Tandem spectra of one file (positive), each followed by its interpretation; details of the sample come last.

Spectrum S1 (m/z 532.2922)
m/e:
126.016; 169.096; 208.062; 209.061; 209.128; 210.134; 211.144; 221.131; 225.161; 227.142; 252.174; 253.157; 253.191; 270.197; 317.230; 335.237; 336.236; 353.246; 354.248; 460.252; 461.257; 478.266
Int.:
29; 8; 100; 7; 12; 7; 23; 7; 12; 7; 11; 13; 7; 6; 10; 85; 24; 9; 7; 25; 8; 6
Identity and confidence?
C26H46NO8S+; most likely C26H45NO8S as [M+H]+. No structure assigned. Likely class: Steroids and steroid derivatives. Elutes at 217 s.
Fragment ions: 460.252 = C26H38NO4S+ (H8O4 lost); 354.248 = C16H36NO7+ (C10H10OS lost); 353.246 = C24H33O2+ (C2H13NO6S lost); 335.237 = C24H31O+ (C2H15NO7S lost); 253.157 = C18H21O+; 252.174 = C18H22N+; 227.142 = C16H19O+; 210.134 = C8H20NO5+; 208.062 = C7H14NO4S+

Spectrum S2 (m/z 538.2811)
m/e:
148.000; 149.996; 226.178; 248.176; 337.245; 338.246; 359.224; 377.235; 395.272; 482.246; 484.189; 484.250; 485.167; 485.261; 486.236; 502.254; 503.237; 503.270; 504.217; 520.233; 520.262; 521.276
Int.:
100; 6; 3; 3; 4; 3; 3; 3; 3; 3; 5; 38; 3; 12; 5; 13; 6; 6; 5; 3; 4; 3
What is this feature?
The ion is C26H45NNaO7S+. Likely class: Steroids and steroid derivatives. Elutes at 226 s.
Fragment ions: 148.000 = C5H3NNaO3+

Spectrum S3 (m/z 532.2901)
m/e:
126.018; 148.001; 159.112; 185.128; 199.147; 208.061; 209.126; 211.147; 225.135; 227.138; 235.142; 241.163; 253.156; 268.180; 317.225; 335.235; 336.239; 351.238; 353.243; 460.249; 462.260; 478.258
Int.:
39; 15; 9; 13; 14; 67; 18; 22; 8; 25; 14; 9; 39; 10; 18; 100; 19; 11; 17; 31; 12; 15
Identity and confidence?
C26H46NO8S+; most likely C26H45NO8S as [M+H]+. No structure assigned. Likely class: Steroids and steroid derivatives. Elutes at 239 s.
Fragment ions: 460.249 = C26H38NO4S+ (H8O4 lost); 351.238 = C17H35O7+ (C9H11NOS lost); 335.235 = C24H31O+ (C2H15NO7S lost); 317.225 = C24H29+; 268.180 = C19H24O+•; 211.147 = C16H19+; 208.061 = C10H10NO4+; 199.147 = C15H19+; 126.018 = C5H4NO3+

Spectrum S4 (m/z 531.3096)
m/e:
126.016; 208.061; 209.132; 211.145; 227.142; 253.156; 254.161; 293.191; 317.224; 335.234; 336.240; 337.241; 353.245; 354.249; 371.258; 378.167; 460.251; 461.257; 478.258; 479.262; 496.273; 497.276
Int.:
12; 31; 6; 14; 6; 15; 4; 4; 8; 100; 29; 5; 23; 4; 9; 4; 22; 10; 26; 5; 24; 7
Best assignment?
C26H47N2O7S+; most likely C26H43NO7S as [M+NH4]+. No structure assigned. Likely class: Steroids and steroid derivatives. Elutes at 243 s.
Structure candidates for C26H43NO7S [M+NH4]+, most likely first: 7-oxo-taurodeoxycholate, CC(CCC(=O)NCCS(=O)(=O)O)C1CCC2C3C(=O)CC4CC(O)CCC4(C)C3CC(O)C12C 48%; other 52%
Fragment ions: 496.273 = C26H42NO6S+ (H2O + NH3 lost); 460.251 = C26H38NO4S+ (H9NO3 lost); 371.258 = C24H35O3+ (C2H12N2O4S lost); 253.156 = C13H21N2O3+; 227.142 = C16H19O+; 208.061 = C10H10NO4+

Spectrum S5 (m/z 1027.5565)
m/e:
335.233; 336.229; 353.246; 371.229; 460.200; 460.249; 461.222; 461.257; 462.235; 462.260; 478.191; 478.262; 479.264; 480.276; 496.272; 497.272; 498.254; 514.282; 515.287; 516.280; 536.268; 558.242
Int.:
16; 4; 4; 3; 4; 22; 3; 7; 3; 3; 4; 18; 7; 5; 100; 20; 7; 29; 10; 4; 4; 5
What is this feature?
The ion is C52H87N2O14S2+. Likely class: Steroids and steroid derivatives. Elutes at 244 s.
Fragment ions: 335.233 = C19H31N2O3+

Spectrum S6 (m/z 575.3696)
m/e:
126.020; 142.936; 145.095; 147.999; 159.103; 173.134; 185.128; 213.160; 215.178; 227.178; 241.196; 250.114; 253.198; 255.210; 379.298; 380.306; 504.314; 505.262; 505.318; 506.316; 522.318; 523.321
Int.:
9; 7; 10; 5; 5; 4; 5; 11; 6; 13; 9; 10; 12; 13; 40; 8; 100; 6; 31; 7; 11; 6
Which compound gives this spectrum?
C29H55N2O7S+; most likely C29H51NO7S as [M+NH4]+. No structure assigned. Likely class: Steroids and steroid derivatives. Elutes at 296 s.
Structure candidates for C29H51NO7S [M+NH4]+, most likely first: CC(CCCC(C)C1CCC2C3C(O)CC4CC(O)CCC4(C)C3CC(O)C12C)C(=O)NCCS(=O)(=O)O 47%; other 53%
Fragment ions: 504.314 = C29H46NO4S+ (H9NO3 lost); 255.210 = C19H27+; 253.198 = C16H29S+; 241.196 = C18H25+; 227.178 = C17H23+; 213.160 = C11H21N2O2+; 185.128 = C9H17N2O2+

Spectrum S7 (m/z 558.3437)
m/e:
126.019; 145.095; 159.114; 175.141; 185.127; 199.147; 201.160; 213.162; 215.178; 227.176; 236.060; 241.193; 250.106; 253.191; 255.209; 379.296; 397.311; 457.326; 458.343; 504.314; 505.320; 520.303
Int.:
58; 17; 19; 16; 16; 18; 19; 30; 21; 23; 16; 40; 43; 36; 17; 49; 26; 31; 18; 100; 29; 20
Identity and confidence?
The ion is C29H52NO7S+. Likely class: Steroids and steroid derivatives. Elutes at 299 s.
Structure candidates for C29H51NO7S [M+H]+, most likely first: CC(CCCC(C)C1CCC2C3C(O)CC4CC(O)CCC4(C)C3CC(O)C12C)C(=O)NCCS(=O)(=O)O 20%; CC(CCCC(C)C1CCC2C3C(O)CC4CC(O)CC(O)C4(C)C3CCC12C)C(=O)NCCS(=O)(=O)O 6%; CCC1C(O)C2C(CC(O)C3(C)C(C(C)CC(C)C(=O)NCCS(=O)(=O)O)CCC23)C2(C)CCC(O)CC12 (in silico) 3%; other 71%
Fragment ions: 504.314 = C29H46NO4S+ (3 H2O lost); 250.106 = C13H16NO4+; 241.193 = C18H25+; 215.178 = C16H23+; 199.147 = C15H19+; 126.019 = C5H4NO3+

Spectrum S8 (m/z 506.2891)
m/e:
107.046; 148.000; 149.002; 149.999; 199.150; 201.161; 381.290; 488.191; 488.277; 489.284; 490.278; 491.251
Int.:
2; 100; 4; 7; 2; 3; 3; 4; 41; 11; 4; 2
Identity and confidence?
C26H45NNaO5S+; most likely C26H45NO5S as [M+Na]+. No structure assigned. Likely class: Steroids and steroid derivatives. Elutes at 319 s.
Structure candidates for C26H45NO5S [M+Na]+, most likely first: CC(CCC(=O)NCCS(=O)(=O)O)C1CCC2C3C(O)CC4CCCCC4(C)C3CCC12C 8%; CC(CCC(=O)NCCS(=O)(=O)O)C1CCC2C3CCC4CC(O)CCC4(C)C3CC(C)C12 4%; other 88%
Fragment ions: 149.999 = C5H5NNaOS+; 148.000 = C5H3NNaO3+

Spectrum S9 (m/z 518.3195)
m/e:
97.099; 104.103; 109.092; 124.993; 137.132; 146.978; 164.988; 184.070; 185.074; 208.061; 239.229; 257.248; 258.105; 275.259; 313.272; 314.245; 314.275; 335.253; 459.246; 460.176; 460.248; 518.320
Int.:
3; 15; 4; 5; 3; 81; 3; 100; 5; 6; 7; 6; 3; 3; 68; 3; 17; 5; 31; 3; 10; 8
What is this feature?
The ion is C24H50NNaO7P+. Likely class: Glycerophospholipids. Elutes at 348 s.
Fragment ions: 518.320 = precursor; 459.246 = C21H41NaO7P+ (C3H9N lost); 313.272 = C19H37O3+; 257.248 = C16H33O2+

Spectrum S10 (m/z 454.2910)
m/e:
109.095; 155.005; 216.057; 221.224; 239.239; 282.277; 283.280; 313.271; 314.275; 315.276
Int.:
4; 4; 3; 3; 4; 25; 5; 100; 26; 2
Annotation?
[M+H]+ of LPE 16:0, C21H44NO7P (rule-based lipid annotation). Elutes at 351 s.
Fragment ions: 282.277 = C18H36NO+ (C3H9O6P lost)

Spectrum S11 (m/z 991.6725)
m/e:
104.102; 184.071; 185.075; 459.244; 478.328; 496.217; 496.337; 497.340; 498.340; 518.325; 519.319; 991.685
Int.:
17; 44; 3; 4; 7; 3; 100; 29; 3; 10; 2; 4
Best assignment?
The ion is C48H101N2O14P2+. Likely class: Glycerophospholipids. Elutes at 355 s.

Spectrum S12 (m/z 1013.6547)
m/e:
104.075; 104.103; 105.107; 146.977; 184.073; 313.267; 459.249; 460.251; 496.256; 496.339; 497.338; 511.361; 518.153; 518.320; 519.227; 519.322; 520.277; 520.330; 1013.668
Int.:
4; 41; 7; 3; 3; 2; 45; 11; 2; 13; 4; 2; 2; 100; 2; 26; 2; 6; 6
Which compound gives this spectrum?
The ion is C48H100N2NaO14P2+. Likely class: Glycerophospholipids. Elutes at 355 s.

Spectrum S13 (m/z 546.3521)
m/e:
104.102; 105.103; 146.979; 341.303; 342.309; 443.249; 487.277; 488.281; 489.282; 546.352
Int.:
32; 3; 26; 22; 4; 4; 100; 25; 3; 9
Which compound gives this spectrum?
Lipid LPC 18:0 (C26H54NO7P, [M+Na]+), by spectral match. The spectrum gives chain length, not branching or attachment site. (lysophosphatidylcholine). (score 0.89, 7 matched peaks). Elutes at 384 s.
Fragment ions: 546.352 = precursor; 487.277 = C23H45NaO7P+ (C3H9N lost); 341.303 = C21H41O3+

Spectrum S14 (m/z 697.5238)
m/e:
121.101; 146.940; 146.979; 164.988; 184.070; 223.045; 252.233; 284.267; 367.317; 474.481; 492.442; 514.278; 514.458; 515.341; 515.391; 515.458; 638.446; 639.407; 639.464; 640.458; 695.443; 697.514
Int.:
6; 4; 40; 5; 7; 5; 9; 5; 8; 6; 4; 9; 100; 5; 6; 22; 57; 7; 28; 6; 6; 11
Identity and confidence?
C37H75N2NaO6P+; most likely C37H75N2O6P as [M+Na]+. No structure assigned. Elutes at 482 s.
Fragment ions: 492.442 = C31H58NO3+; 367.317 = C21H44NaO3+; 252.233 = C16H30NO+; 223.045 = C4H13N2NaO5P+; 121.101 = C9H13+

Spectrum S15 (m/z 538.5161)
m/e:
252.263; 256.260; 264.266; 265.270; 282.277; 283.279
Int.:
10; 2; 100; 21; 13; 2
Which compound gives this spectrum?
Level 3: Cer 18:1;O2/16:0 | C34H67NO3 | [M+H]+. Elutes at 561 s.
Fragment ions: 282.277 = C18H36NO+

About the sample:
Source given for the study: animalia
Acquired on: maXis
Preparation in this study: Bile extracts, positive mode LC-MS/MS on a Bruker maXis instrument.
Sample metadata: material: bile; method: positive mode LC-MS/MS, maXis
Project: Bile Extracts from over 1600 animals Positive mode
